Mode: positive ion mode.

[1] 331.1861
56.0499: 4 = C3H6N+ / 60.0404: 3 / 63.0090: 3 / 70.0654: 13 = C4H8N+ / 72.0811: 5 = C4H10N+ / 86.0967: 5 = C5H12N+ / 99.8779: 4 / 109.8895: 4 / 155.9073: 4 / 171.1131: 5 = C8H15N2O2+ / 174.1125: 4 = C8H16NO3+ / 229.1544: 10 = C11H21N2O3+ / 239.1758: 8 = C13H23N2O2+ / 285.1807: 33 = C14H25N2O4+ / 295.8805: 4 / 296.3699: 5 / 331.1864: 100 = C15H27N2O6+ (precursor)
Annotation: Best ion formula, uncertain: C15H27N2O6+. Likely class: Carboxylic acids and derivatives. It comes off at 1.4 min.

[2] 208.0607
59.0496: 2 / 84.9597: 19 / 87.0440: 2 / 102.9702: 2 / 123.9737: 1 / 125.9865: 6 / 134.0600: 1 / 143.9969: 6 / 162.0549: 100 = C9H8NO2+ / 163.0582: 11 / 184.9693: 3 / 190.0502: 6 = C10H8NO3+ / 208.0603: 2 = C10H10NO4+ (precursor)
Annotation: C10H10NO4+; most likely C10H9NO4 as [M+H]+. No structure assigned. It comes off at 2.0 min.

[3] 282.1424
51.8934: 2 / 86.0964: 3 = C5H12N+ / 87.0440: 4 = C4H7O2+ / 89.0597: 13 = C4H9O2+ / 91.8907: 3 / 133.0862: 4 = C6H13O3+ / 147.1587: 3 / 150.1290: 3 / 161.0837: 3 = C10H11NO+• / 200.1998: 2 / 213.8872: 3 / 260.7290: 3 / 265.1159: 4 = C11H18N2NaO4+ / 282.1422: 100 = C11H21N3NaO4+ (precursor)
Annotation: C11H21N3NaO4+; most likely C11H21N3O4 as [M+Na]+. No structure assigned. Another ion of the same compound would help confirm this. It comes off at 1.9 min.

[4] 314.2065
50.9674: 4 / 54.0066: 4 / 70.0653: 11 = C4H8N+ / 72.0810: 12 = C4H10N+ / 86.0966: 5 = C5H12N+ / 95.0604: 9 = C5H7N2+ / 110.0714: 35 = C5H8N3+ / 112.0869: 5 = C5H10N3+ / 116.0706: 8 = C5H10NO2+ / 156.0769: 17 = C6H10N3O2+ / 173.1286: 5 = C8H17N2O2+ / 177.8172: 4 / 240.1022: 6 / 264.7455: 5 / 264.8438: 6 / 268.2016: 31 = C14H26N3O2+ / 269.2639: 5 / 314.2073: 100 = C15H28N3O4+ (precursor)
Annotation: The ion is C15H28N3O4+. It comes off at 1.1 min.

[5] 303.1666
69.0703: 14 = C5H9+ / 70.0655: 18 = C4H8N+ / 72.0812: 21 = C4H10N+ / 84.0810: 13 = C5H10N+ / 86.0965: 100 = C5H12N+ / 87.0554: 16 = C3H7N2O+ / 90.9766: 38 / 111.1171: 19 = C8H15+ / 127.0505: 28 = C5H7N2O2+ / 132.1023: 23 = C6H14NO2+ / 143.1181: 11 = C7H15N2O+ / 172.0716: 23 = C6H10N3O3+ / 185.1650: 29 = C10H21N2O+ / 189.1240: 23 = C8H17N2O3+ / 223.1075: 30 = C11H15N2O3+ / 240.1345: 14 = C11H18N3O3+ / 269.1131: 15 / 285.1557: 12 = C12H21N4O4+
Annotation: C12H23N4O5+; most likely C12H22N4O5 as [M+H]+. No structure assigned. It comes off at 0.8 min.
Candidates for C12H22N4O5 [M+H]+, with the chance of each: Asn-Gly-Ile, CCC(C)C(NC(=O)CNC(=O)C(N)CC(N)=O)C(=O)O: 0.11; Asn-Gly-Leu, CC(C)CC(NC(=O)CNC(=O)C(N)CC(N)=O)C(=O)O: 0.06; not listed: 0.83

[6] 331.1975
54.0426: 5 / 54.0833: 5 / 70.0654: 9 = C4H8N+ / 72.0810: 79 = C4H10N+ / 73.0845: 7 / 84.0808: 11 = C5H10N+ / 86.0965: 100 = C5H12N+ / 96.0398: 7 / 129.1025: 10 = C6H13N2O+ / 169.0971: 9 = C8H13N2O2+ / 185.1649: 67 = C10H21N2O+ / 186.1241: 31 = C8H16N3O2+ / 213.1598: 20 = C11H21N2O2+ / 234.0126: 8 / 247.8659: 9 / 248.9366: 8 / 257.0945: 14
Annotation: C14H27N4O5+; most likely C14H26N4O5 as [M+H]+. No structure assigned. It comes off at 0.9 min.

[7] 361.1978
60.0560: 18 / 70.0654: 54 = C4H8N+ / 86.0965: 59 = C5H12N+ / 88.0393: 18 = C3H6NO2+ / 112.0870: 15 = C5H10N3+ / 116.0708: 8 = C5H10NO2+ / 130.0654: 9 = C9H8N+ / 132.1021: 21 = C6H14NO2+ / 140.0820: 8 = C6H10N3O+ / 157.1084: 9 = C6H13N4O+ / 159.0916: 8 = C10H11N2+ / 175.1190: 66 = C6H15N4O2+ / 185.0559: 52 / 188.0708: 9 = C11H10NO2+ / 203.0669: 29 = C8H7N6O+ / 231.0611: 22 / 344.1722: 15 = C17H22N5O3+ / 361.1982: 100 = C17H25N6O3+ (precursor)
Annotation: C17H25N6O3+; most likely C17H24N6O3 as [M+H]+. No structure assigned. Likely class: Carboxylic acids and derivatives. It comes off at 0.8 min.
Candidates for C17H24N6O3 [M+H]+, with the chance of each: N=C(N)NCCCC(N)C(=O)NC(Cc1c[nH]c2ccccc12)C(=O)O: 0.24; not listed: 0.76

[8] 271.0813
72.0810: 23 / 84.9597: 31 / 101.0233: 30 = C4H5O3+ / 127.0391: 43 = C6H7O3+ / 151.0390: 40 = C8H7O3+ / 153.0545: 27 = C8H9O3+ / 165.0546: 100 = C9H9O3+ / 174.9002: 26 / 179.0706: 19 = C10H11O3+ / 183.0653: 54 = C9H11O4+ / 192.9108: 27 / 193.0497: 40 = C10H9O4+ / 207.0655: 44 = C11H11O4+ / 220.9054: 25 / 225.0759: 51 = C11H13O5+ / 235.0601: 51 = C12H11O5+ / 248.9002: 33 / 253.0702: 43 = C12H13O6+
Annotation: Best formula C12H14O7 as [M+H]+; not identified further. It comes off at 0.9 min.

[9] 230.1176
69.0702: 1 / 70.0654: 10 = C4H8N+ / 71.0687: 1 / 86.0964: 15 / 87.0997: 1 / 116.0707: 19 = C5H10NO2+ / 117.0739: 2 / 208.9549: 1 / 215.0940: 8 = C13H13NO2+• / 216.0975: 1 / 230.1174: 100 = C14H16NO2+ (precursor)
Annotation: C14H16NO2+; most likely C14H15NO2 as [M+H]+. No structure assigned. It comes off at 0.8 min.
Candidates for C14H15NO2 [M+H]+, with the chance of each: 5-methoxy-2,3,4,10-tetrahydro-1H-acridin-9-one, COc1cccc2c(=O)c3c([nH]c12)CCCC3: 0.11; 6-methoxy-2,4-dimethyl-2,3-dihydrofuro[3,2-c]quinoline, COc1cccc2c3c(c(C)nc12)CC(C)O3: 0.06; not listed: 0.83

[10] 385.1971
69.0728: 5 / 70.0653: 5 = C4H8N+ / 91.8901: 5 / 127.9317: 5 / 131.0859: 6 = C10H11+ / 237.1230: 21 = C12H17N2O3+ / 296.1582: 6 / 339.1911: 40 = C17H27N2O5+ / 385.1966: 100 = C18H29N2O7+ (precursor)
Annotation: Formula C18H28N2O7 ([M+H]+), rings plus double bonds: 6. No structure assigned. It comes off at 1.3 min.

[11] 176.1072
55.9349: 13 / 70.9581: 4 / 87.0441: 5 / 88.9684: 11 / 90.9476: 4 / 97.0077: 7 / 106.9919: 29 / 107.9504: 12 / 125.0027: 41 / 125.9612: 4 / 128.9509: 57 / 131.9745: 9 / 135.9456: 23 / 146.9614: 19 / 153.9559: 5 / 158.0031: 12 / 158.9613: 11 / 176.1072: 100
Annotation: Unassigned. It comes off at 1.3 min.

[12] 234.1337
71.0857: 4 / 72.0446: 5 = C3H6NO+ / 81.0700: 4 / 84.9597: 6 / 90.0549: 100 = C3H8NO2+ / 90.9765: 4 / 91.0582: 5 / 98.0237: 4 = C4H4NO2+ / 99.0805: 9 = C6H11O+ / 109.0650: 10 = C7H9O+ / 113.9635: 7 / 116.0342: 12 = C4H6NO3+ / 138.0916: 15 = C8H12NO+ / 156.1014: 4 = C8H14NO2+ / 193.9299: 5 / 198.1128: 21 = C10H16NO3+ / 216.1228: 18 = C10H18NO4+ / 234.1332: 35 = C10H20NO5+ (precursor)
Annotation: C10H20NO5+; most likely C10H19NO5 as [M+H]+. No structure assigned. It comes off at 1.3 min.
Candidates for C10H19NO5 [M+H]+, with the chance of each: CC(O)C(C)(C)C(O)C(=O)NCCC(=O)O: 0.20; CCC(C)(CO)C(O)C(=O)NCCC(=O)O (in silico): 0.10; CC(C)(CCO)C(O)C(=O)NCCC(=O)O: 0.03; not listed: 0.67

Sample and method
Organism or sample type: Homo sapiens
Acquired on: Q Exactive
Preparation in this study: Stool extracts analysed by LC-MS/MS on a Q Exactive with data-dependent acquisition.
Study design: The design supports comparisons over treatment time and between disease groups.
Clinical group: ulcerative colitis
Material: feces
Time: week 14
Title: Untargeted Metabolomics Samples UCSD
MassIVE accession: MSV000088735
